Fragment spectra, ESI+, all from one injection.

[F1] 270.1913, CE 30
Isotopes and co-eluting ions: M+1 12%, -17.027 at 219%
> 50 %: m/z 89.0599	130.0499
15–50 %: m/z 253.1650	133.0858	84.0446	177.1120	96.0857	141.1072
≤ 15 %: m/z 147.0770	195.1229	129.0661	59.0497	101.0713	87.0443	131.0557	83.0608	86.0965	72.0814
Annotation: The ion is C11H28NO6+. Confidence 0.97. Retention time: 309 s.

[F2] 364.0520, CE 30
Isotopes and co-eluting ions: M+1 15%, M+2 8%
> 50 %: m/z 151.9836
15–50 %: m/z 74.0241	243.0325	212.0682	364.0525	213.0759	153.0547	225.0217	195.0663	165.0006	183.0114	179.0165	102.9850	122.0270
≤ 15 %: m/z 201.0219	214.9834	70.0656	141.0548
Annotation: C13H18NO7S2+; most likely C13H17NO7S2 as [M+H]+. No structure assigned. Confidence 0.87. Retention time: 309 s.

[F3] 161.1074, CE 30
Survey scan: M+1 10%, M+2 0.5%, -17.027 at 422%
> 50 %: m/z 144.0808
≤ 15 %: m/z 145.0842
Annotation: C10H13N2+; most likely C10H12N2 as [M+H]+. No structure assigned. Confidence 0.97. Retention time: 308 s.
Possible structures for C10H12N2 [M+H]+ (probability): Tryptamine, NCCc1c[nH]c2ccccc12, p=0.20 | not listed, p=0.80

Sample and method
Acquired on: Thermo Scientific Q Exactive Plus
